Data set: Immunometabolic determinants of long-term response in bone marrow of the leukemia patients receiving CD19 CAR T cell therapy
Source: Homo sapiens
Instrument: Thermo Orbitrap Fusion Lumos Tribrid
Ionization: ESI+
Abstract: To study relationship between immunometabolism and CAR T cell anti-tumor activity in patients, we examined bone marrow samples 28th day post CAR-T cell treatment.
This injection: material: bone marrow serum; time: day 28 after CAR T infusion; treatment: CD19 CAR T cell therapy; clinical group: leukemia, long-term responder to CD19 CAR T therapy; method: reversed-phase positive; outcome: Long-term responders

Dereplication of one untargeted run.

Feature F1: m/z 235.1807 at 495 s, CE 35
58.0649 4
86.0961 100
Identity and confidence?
Likely formula C14H22N2O ([M+H]+, ion C14H23N2O+).
Peak formulas, by exact mass: 86.0961 C5H12N+

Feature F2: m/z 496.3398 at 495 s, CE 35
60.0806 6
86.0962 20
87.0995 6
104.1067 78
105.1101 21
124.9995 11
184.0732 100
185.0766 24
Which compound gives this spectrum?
Lipid: LPC 16:0 (C24H50NO7P, [M+H]+). Branching and the place of the chain on the backbone are not determined.
Peak formulas, by exact mass: 60.0806 C3H10N+ | 86.0962 C5H12N+ | 104.1067 C5H14NO+ | 124.9995 C2H6O4P+ | 184.0732 C5H15NO4P+

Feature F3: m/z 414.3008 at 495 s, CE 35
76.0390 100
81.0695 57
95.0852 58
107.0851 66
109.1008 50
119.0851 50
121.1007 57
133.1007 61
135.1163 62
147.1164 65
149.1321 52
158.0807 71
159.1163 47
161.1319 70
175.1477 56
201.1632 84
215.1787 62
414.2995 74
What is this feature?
The ion is C26H40NO3+. Likely class: Steroids and steroid derivatives.
Peak formulas, by exact mass: 76.0390 C2H6NO2+ | 81.0695 C6H9+ | 95.0852 C7H11+ | 107.0851 C8H11+ | 109.1008 C8H13+ | 119.0851 C9H11+ | 121.1007 C9H13+ | 133.1007 C10H13+ | 135.1163 C10H15+ | 147.1164 C11H15+ | 149.1321 C11H17+ | 158.0807 C7H12NO3+ | 159.1163 C12H15+ | 161.1319 C12H17+ | 175.1477 C13H19+ | 201.1632 C15H21+ | 215.1787 C16H23+ | 414.2995 precursor

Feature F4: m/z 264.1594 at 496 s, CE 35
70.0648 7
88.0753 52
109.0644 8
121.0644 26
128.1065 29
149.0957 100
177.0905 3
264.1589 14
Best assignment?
The ion is C15H22NO3+. Likely class: Organooxygen compounds.
Peak formulas, by exact mass: 70.0648 C4H8N+ | 88.0753 C4H10NO+ | 109.0644 C7H9O+ | 121.0644 C8H9O+ | 128.1065 C7H14NO+ | 149.0957 C10H13O+ | 264.1589 precursor

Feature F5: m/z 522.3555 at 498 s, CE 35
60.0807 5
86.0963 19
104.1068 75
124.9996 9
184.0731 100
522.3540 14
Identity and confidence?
LPC 18:1, C26H52NO7P, [M+H]+; lysophosphatidylcholine by its class-specific fragments. Double-bond position and branching are not determined.
Peak formulas, by exact mass: 60.0807 C3H10N+ | 86.0963 C5H12N+ | 104.1068 C5H14NO+ | 124.9996 C2H6O4P+ | 184.0731 C5H15NO4P+ | 522.3540 precursor

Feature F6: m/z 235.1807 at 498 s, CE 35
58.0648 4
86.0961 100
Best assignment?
Likely formula C14H22N2O ([M+H]+, ion C14H23N2O+).
Peak formulas, by exact mass: 86.0961 C5H12N+

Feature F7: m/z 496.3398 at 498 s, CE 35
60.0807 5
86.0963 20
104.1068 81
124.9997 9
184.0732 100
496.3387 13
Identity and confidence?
Level 3: LPC 16:0 | C24H50NO7P | [M+H]+. Branching and the place of the chain on the backbone are not determined.
Peak formulas, by exact mass: 60.0807 C3H10N+ | 86.0963 C5H12N+ | 104.1068 C5H14NO+ | 124.9997 C2H6O4P+ | 184.0732 C5H15NO4P+ | 496.3387 precursor

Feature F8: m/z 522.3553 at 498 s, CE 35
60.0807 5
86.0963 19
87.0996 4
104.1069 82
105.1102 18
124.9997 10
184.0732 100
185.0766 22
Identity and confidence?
[M+H]+ of LPC 18:1, C26H52NO7P (rule-based lipid annotation). Double-bond position and branching are not determined.
Peak formulas, by exact mass: 60.0807 C3H10N+ | 86.0963 C5H12N+ | 104.1069 C5H14NO+ | 124.9997 C2H6O4P+ | 184.0732 C5H15NO4P+

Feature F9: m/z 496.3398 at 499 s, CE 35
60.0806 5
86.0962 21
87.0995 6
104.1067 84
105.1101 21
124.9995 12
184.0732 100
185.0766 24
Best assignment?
Fragments are those of a lysophosphatidylcholine. Mass fits LPC 16:0, C24H50NO7P, as [M+H]+.
Peak formulas, by exact mass: 60.0806 C3H10N+ | 86.0962 C5H12N+ | 104.1067 C5H14NO+ | 124.9995 C2H6O4P+ | 184.0732 C5H15NO4P+

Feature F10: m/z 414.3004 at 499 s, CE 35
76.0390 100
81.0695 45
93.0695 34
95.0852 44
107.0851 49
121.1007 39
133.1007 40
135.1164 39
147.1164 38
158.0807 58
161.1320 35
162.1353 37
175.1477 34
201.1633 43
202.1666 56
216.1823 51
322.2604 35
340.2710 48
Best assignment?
The ion is C26H40NO3+. Likely class: Steroids and steroid derivatives. May be an in-source fragment.
Peak formulas, by exact mass: 76.0390 C2H6NO2+ | 81.0695 C6H9+ | 93.0695 C7H9+ | 95.0852 C7H11+ | 107.0851 C8H11+ | 121.1007 C9H13+ | 133.1007 C10H13+ | 135.1164 C10H15+ | 147.1164 C11H15+ | 158.0807 C7H12NO3+ | 161.1320 C12H17+ | 175.1477 C13H19+ | 201.1633 C15H21+

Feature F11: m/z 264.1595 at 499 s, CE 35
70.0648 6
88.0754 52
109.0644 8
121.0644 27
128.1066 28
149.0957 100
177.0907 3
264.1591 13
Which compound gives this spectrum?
The ion is C15H22NO3+. Likely class: Organooxygen compounds.
Peak formulas, by exact mass: 70.0648 C4H8N+ | 88.0754 C4H10NO+ | 109.0644 C7H9O+ | 121.0644 C8H9O+ | 128.1066 C7H14NO+ | 149.0957 C10H13O+ | 264.1591 precursor

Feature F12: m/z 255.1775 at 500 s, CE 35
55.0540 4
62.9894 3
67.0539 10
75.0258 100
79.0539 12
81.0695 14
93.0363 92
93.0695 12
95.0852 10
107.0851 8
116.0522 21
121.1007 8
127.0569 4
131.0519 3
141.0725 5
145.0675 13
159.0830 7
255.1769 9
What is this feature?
The ion is best explained as C15H27OS+.
Peak formulas, by exact mass: 55.0540 C4H7+ | 67.0539 C5H7+ | 75.0258 C3H7S+ | 79.0539 C6H7+ | 81.0695 C6H9+ | 93.0363 C3H9OS+ | 93.0695 C7H9+ | 95.0852 C7H11+ | 107.0851 C8H11+ | 121.1007 C9H13+ | 141.0725 C8H13S+ | 145.0675 C7H13OS+ | 159.0830 C8H15OS+ | 255.1769 precursor
